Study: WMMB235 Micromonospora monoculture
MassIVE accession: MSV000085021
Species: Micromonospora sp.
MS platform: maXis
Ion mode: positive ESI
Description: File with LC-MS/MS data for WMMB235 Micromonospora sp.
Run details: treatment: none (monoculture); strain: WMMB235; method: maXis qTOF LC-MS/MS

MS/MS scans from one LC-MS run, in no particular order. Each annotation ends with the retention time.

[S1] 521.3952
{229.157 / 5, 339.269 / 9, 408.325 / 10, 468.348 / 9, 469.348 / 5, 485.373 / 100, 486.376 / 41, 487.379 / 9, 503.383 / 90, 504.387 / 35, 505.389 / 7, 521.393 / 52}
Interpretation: [M+H]+ of C30H52N2O5: Lys-DCA, CC(CCC(=O)NC(CCCCN)C(=O)O)C1CCC2C3CCC4CC(O)CCC4(C)C3CC(O)C12C, or an isomer much like it. Likely class: Steroids and steroid derivatives. Observed at 9.6 min.
Peak assignments: 408.325 C28H42NO+ loss of C2H11NO4; 468.348 C30H46NO3+ loss of 2 H2O + NH3; 485.373 C30H49N2O3+ loss of 2 H2O; 503.383 C30H51N2O4+ loss of H2O; 521.393 C30H53N2O5+ precursor
Possible structures for C30H52N2O5 [M+H]+ (probability): Lys-DCA, CC(CCC(=O)NC(CCCCN)C(=O)O)C1CCC2C3CCC4CC(O)CCC4(C)C3CC(O)C12C (0.14); CC(CCC(=O)NCCCCC(N)C(=O)O)C1CCC2C3CCC4CC(O)CCC4(C)C3CC(O)C12C (0.03); none of these (0.83)

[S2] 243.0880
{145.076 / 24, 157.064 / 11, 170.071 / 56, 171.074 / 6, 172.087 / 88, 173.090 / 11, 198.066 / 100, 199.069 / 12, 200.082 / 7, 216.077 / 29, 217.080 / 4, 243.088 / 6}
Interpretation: Best structure, with high confidence: lumichrome, Cc1cc2nc3[nH]c(=O)[nH]c(=O)c3nc2cc1C (C12H10N4O2, [M+H]+). Likely class: Pteridines and derivatives. Observed at 6.3 min.
Peak assignments: 145.076 C9H9N2+ loss of C3H2N2O2; 170.071 C10H8N3+ loss of C2H3NO2; 172.087 C10H10N3+ loss of C2HNO2; 198.066 C11H8N3O+ loss of CH3NO; 200.082 C11H10N3O+ loss of HNCO; 216.077 C11H10N3O2+ loss of HCN; 243.088 C12H11N4O2+ precursor
Possible structures for C12H10N4O2 [M+H]+ (probability): lumichrome, Cc1cc2nc3[nH]c(=O)[nH]c(=O)c3nc2cc1C (0.93); none of these (0.07)

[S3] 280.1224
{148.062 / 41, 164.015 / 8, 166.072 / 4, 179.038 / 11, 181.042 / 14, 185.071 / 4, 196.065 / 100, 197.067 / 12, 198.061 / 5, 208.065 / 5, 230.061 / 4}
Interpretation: Likely formula C12H17N5OS ([M+H]+, ion C12H18N5OS+). Likely class: Imidazopyrimidines. Observed at 7.1 min.
Peak assignments: 148.062 C6H6N5+ loss of C6H12OS; 166.072 C6H8N5O+ loss of C6H10S; 179.038 C7H7N4S+ loss of C5H11NO; 181.042 C6H7N5S+•; 185.071 C11H9N2O+ loss of CH9N3S; 196.065 C7H10N5S+ loss of C5H8O; 208.065 C8H10N5S+ loss of C4H8O

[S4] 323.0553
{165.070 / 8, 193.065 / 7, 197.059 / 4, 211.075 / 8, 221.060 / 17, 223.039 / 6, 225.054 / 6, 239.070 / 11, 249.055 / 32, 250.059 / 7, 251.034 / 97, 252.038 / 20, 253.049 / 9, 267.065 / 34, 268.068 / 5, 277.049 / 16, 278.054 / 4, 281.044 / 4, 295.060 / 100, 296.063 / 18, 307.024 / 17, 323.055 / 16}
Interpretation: Likely formula C18H10O6 ([M+H]+, ion C18H11O6+). Observed at 9.3 min.
Peak assignments: 193.065 C14H9O+ loss of C4H2O5; 221.060 C15H9O2+ loss of C3H2O4; 225.054 C14H9O3+ loss of C4H2O3; 239.070 C15H11O3+ loss of C3O3; 249.055 C16H9O3+ loss of C2H2O3; 253.049 C15H9O4+ loss of C3H2O2; 267.065 C16H11O4+ loss of C2O2; 277.049 C17H9O4+ loss of CH2O2; 281.044 C16H9O5+ loss of C2H2O; 295.060 C17H11O5+ loss of CO; 323.055 C18H11O6+ precursor
Possible structures for C18H10O6 [M+H]+ (probability): 6-Deoxyversicolorin A, O=C1c2cccc(O)c2C(=O)c2c1cc1c(c2O)C2C=COC2O1 (0.18); none of these (0.82)

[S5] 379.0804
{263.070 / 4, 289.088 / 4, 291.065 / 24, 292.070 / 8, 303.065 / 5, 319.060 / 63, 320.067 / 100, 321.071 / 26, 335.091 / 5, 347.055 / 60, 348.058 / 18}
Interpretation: The ion is C21H15O7+. Observed at 7.4 min.
Peak assignments: 263.070 C17H11O3+ loss of C4H4O4; 291.065 C18H11O4+ loss of C3H4O3; 303.065 C19H11O4+ loss of C2H4O3; 319.060 C19H11O5+ loss of C2H4O2; 320.067 C19H12O5+•; 335.091 C20H15O5+ loss of CO2; 347.055 C20H11O6+ loss of CH4O
